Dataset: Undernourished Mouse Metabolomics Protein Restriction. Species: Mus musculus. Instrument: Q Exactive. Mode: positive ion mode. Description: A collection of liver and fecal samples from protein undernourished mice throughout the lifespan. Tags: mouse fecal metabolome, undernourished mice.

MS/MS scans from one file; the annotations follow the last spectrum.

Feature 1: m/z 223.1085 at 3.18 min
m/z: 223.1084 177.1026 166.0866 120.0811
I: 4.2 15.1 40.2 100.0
ion: [precursor] [C10H13N2O+] [C9H12NO2+] [C8H10N+ phenylalanine immonium]
Feature 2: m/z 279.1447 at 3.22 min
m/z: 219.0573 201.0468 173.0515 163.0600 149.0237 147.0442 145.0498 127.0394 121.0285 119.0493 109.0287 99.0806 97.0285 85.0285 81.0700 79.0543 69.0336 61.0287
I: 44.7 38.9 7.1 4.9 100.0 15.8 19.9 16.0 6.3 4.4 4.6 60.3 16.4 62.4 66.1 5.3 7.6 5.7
ion: - - - [C6H11O5+] [C8H5O3+] [C9H7O2+] [C6H9O4+] [C6H7O3+] [C7H5O2+] [C8H7O+] [C6H5O2+] [C6H11O+] [C5H5O2+] [C4H5O2+] [C6H9+] [C6H7+] [C4H5O+] [C2H5O2+]
Feature 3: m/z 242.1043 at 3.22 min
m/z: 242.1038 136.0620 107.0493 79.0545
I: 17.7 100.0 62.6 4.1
ion: [precursor] [C5H6N5+] [C7H7O+] [C6H7+]
Feature 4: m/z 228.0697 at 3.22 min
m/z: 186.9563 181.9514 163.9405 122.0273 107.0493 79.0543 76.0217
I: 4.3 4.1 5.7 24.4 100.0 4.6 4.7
ion: - - - [C3H8NO2S+] [C7H7O+] [C6H7+] [C2H6NS+]
Feature 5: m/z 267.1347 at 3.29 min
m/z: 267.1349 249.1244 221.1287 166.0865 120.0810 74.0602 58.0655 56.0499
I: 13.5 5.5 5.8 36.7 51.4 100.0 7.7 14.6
ion: [precursor] [C13H17N2O3+] [C12H17N2O2+] [C9H12NO2+] [C8H10N+ phenylalanine immonium] [C3H8NO+] [C3H8N+] [C3H6N+]
Feature 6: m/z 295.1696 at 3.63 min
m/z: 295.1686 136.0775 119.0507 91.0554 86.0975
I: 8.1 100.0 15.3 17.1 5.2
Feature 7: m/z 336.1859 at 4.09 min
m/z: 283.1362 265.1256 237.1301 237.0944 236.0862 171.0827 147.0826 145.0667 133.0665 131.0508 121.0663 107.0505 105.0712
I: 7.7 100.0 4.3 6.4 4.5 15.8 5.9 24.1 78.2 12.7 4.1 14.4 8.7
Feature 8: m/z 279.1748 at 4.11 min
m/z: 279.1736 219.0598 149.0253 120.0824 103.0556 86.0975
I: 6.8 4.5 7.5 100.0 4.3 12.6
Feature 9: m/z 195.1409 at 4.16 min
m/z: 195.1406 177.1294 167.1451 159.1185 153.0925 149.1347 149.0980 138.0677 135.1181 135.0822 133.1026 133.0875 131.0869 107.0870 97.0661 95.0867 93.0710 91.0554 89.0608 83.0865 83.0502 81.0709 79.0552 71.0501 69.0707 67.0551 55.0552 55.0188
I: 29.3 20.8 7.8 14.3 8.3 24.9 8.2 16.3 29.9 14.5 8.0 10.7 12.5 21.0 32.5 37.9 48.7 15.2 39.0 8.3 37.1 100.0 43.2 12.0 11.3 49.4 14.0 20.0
ion: - - - - - - - [C8H10O2+•] - - - - - - - [C7H11+] [C7H9+] [C7H7+] - [C6H11+] [C5H7O+] [C6H9+] [C6H7+] [C4H7O+] [C5H9+] [C5H7+] [C4H7+] [C3H3O+]
Feature 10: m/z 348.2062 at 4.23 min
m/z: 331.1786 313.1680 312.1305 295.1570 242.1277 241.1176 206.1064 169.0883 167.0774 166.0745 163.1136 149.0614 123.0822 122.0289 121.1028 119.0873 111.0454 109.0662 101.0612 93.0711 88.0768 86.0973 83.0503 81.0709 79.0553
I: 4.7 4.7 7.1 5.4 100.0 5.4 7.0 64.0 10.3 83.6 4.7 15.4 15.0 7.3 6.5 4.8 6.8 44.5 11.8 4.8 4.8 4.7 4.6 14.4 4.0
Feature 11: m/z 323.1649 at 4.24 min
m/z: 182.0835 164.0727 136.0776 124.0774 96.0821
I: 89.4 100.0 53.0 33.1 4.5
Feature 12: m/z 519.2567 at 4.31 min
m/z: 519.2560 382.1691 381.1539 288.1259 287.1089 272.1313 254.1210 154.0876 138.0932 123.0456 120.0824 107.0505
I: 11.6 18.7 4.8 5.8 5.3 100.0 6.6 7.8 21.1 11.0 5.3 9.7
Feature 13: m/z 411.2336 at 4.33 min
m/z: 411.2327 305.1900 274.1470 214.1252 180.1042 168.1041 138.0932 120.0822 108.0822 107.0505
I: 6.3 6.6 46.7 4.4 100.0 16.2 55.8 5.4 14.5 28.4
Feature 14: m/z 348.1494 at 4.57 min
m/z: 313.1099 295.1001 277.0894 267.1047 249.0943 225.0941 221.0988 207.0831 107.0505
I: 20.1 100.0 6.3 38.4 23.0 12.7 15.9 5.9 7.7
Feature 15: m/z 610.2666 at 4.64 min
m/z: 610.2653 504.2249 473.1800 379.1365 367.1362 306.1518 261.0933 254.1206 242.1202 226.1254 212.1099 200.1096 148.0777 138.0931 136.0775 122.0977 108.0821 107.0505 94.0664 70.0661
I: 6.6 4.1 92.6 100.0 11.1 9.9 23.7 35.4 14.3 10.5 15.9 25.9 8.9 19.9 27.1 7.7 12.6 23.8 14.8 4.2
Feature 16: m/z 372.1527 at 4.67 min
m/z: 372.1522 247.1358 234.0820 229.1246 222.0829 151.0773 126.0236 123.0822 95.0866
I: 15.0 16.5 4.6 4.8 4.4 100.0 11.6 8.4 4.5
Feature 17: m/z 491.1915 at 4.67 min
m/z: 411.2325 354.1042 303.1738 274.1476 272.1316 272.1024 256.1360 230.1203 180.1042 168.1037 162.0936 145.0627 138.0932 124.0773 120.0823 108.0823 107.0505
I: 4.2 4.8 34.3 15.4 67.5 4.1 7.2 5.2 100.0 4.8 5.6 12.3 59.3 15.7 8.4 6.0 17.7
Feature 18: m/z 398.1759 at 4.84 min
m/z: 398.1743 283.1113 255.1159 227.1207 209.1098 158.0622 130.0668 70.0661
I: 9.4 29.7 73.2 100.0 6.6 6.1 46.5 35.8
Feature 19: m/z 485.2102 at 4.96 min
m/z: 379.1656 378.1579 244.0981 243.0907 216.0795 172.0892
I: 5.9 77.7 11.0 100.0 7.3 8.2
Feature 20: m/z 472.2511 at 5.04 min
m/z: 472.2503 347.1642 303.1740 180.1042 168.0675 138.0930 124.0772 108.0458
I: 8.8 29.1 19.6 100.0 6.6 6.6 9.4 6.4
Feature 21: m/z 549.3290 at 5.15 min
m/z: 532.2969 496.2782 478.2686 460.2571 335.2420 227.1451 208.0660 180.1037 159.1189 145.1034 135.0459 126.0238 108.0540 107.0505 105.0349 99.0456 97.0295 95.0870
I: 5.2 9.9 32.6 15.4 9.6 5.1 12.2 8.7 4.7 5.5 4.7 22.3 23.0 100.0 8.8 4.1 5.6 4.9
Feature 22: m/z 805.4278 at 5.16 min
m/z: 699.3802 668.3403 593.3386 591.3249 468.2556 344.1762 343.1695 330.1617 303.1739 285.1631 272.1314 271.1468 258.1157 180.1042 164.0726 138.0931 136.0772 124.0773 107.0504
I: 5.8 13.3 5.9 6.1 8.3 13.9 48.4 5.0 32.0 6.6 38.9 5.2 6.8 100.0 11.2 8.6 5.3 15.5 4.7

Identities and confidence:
1 (223.1085): Neutral formula C11H14N2O3 ([M+H]+); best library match Glycyl-L-phenylalanine, SMILES NCC(=O)NC(Cc1ccccc1)C(=O)O.
2 (279.1447): Likely formula C12H22O7 ([M+H]+, ion C12H23O7+).
Possible structures for C12H22O7 [M+H]+ (probability): OCC1OC(OC2CCC(O)CC2)C(O)C(O)C1O (0.14); OCC1OC(OC2CCCCC2O)C(O)C(O)C1O (in silico) (0.09); none of these (0.77)
3 (242.1043): Likely formula C12H11N5O ([M+H]+, ion C12H12N5O+). Class: Imidazopyrimidines.
4 (228.0697): Likely formula C10H13NO3S ([M+H]+, ion C10H14NO3S+). Class: Carboxylic acids and derivatives.
5 (267.1347): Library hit: H-Thr-Phe-OH; C13H18N2O4; [M+H]+; CC(O)C(N)C(=O)NC(Cc1ccccc1)C(=O)O.
6 (295.1696): Unknown.
7 (336.1859): Not annotated.
8 (279.1748): No annotation.
9 (195.1409): Ion formula C12H19O2+; adduct and structure open.
10 (348.2062): No annotation.
11 (323.1649): No annotation.
12 (519.2567): No annotation.
13 (411.2336): Unassigned.
14 (348.1494): No annotation.
15 (610.2666): No annotation.
16 (372.1527): Not annotated.
17 (491.1915): Not annotated.
18 (398.1759): No confident match or formula.
19 (485.2102): Unassigned.
20 (472.2511): Unassigned.
21 (549.3290): No annotation.
22 (805.4278): Unassigned.
